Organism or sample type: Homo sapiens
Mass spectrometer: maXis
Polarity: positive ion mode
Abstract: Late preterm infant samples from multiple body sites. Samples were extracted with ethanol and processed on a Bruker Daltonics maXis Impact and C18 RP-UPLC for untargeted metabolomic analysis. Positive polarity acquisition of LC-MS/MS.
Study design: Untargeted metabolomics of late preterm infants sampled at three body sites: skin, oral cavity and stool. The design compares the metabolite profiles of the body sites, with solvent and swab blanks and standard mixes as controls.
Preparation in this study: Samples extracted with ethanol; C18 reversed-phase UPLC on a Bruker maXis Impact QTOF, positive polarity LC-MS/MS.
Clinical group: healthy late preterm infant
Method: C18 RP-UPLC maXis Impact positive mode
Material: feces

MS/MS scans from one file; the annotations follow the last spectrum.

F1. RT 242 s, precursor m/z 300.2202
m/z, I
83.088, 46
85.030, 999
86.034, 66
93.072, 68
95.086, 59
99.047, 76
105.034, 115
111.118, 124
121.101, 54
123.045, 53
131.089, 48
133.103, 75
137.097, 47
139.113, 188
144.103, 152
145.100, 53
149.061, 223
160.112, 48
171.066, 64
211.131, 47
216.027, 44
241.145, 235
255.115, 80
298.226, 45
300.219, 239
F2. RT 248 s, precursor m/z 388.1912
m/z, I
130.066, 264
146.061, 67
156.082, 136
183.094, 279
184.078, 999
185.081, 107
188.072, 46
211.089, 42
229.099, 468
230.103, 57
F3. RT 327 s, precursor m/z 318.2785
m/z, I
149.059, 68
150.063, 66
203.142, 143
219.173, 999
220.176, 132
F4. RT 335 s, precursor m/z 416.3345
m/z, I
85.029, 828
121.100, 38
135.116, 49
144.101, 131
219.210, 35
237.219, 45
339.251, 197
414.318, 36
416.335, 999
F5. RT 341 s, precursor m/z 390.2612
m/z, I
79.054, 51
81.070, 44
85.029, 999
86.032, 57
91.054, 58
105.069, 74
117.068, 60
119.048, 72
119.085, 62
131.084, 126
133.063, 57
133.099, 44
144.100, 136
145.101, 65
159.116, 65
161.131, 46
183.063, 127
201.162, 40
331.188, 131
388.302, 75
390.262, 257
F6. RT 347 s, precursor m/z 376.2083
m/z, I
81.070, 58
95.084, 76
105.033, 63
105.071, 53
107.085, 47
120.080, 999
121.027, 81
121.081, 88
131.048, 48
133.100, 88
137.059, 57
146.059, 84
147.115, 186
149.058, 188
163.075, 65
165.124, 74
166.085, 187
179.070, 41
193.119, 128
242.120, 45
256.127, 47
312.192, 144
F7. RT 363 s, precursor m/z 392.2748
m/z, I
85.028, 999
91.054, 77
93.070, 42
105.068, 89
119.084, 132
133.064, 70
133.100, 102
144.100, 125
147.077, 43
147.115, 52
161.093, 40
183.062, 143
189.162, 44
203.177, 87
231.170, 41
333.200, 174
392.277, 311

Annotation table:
F1 (300.2202): The ion is C16H30NO4+.
Assigned peaks: m/z 300.219 C16H30NO4+ (precursor); m/z 241.145 C13H21O4+ (C3H9N lost); m/z 211.131 C12H19O3+ (C4H11NO lost); m/z 171.066 C8H11O4+; m/z 160.112 C11H14N+; m/z 149.061 C9H9O2+; m/z 144.103 C7H14NO2+; m/z 139.113 C9H15O+; m/z 137.097 C9H13O+; m/z 133.103 C10H13+; m/z 123.045 C7H7O2+; m/z 121.101 C9H13+; m/z 111.118 C8H15+; m/z 105.034 C7H5O+; m/z 95.086 C7H11+; m/z 93.072 C7H9+; m/z 85.030 C4H5O2+
F2 (388.1912): Likely formula C20H25N3O5 ([M+H]+, ion C20H26N3O5+).
Possible structures for C20H25N3O5 [M+H]+ (probability): CC(C)CC(NC(=O)C1(C)NC(C(=O)O)Cc2c1[nH]c1ccccc21)C(=O)O (in silico) 8%; CCC(C)C(NC(=O)C1(C)NC(C(=O)O)Cc2c1[nH]c1ccccc21)C(=O)O (in silico) 3%; something else 89%
Assigned peaks: m/z 211.089 C13H11N2O+; m/z 188.072 C11H10NO2+; m/z 184.078 C12H10NO+; m/z 183.094 C12H11N2+; m/z 156.082 C11H10N+; m/z 146.061 C9H8NO+; m/z 130.066 C9H8N+
F3 (318.2785): The ion is C21H36NO+.
Assigned peaks: m/z 219.173 C15H23O+ (C6H13N lost); m/z 203.142 C14H19O+
F4 (416.3345): [M+H]+ of CAR 16:0;O, C23H45NO5.
Assigned peaks: m/z 416.335 C23H46NO5+ (precursor); m/z 339.251 C20H35O4+ (C3H11NO lost); m/z 219.210 C16H27+; m/z 144.101 C7H14NO2+; m/z 135.116 C10H15+; m/z 121.100 C9H13+; m/z 85.029 C4H5O2+
F5 (390.2612): The ion is C21H37NNaO4+. This ion alone may not settle the call.
Assigned peaks: m/z 390.262 C21H37NNaO4+ (precursor); m/z 331.188 C18H28NaO4+ (C3H9N lost); m/z 183.063 C7H12NaO4+; m/z 133.063 C7H10NaO+; m/z 85.029 C4H5O2+; m/z 79.054 C6H7+
F6 (376.2083): Likely formula C21H29NO5 ([M+H]+, ion C21H30NO5+).
Assigned peaks: m/z 242.120 C15H16NO2+; m/z 179.070 C10H11O3+; m/z 163.075 C10H11O2+; m/z 149.058 C9H9O2+; m/z 146.059 C9H8NO+; m/z 137.059 C8H9O2+; m/z 133.100 C10H13+; m/z 131.048 C9H7O+; m/z 121.027 C7H5O2+; m/z 120.080 C8H10N+; m/z 107.085 C8H11+; m/z 105.071 C8H9+; m/z 105.033 C7H5O+; m/z 95.084 C7H11+; m/z 81.070 C6H9+
F7 (392.2748): The ion is C21H39NNaO4+. This ion alone may not settle the call.
Assigned peaks: m/z 392.277 C21H39NNaO4+ (precursor); m/z 231.170 C14H24NaO+; m/z 183.062 C7H12NaO4+; m/z 161.093 C9H14NaO+; m/z 147.077 C8H12NaO+; m/z 93.070 C7H9+; m/z 85.028 C4H5O2+
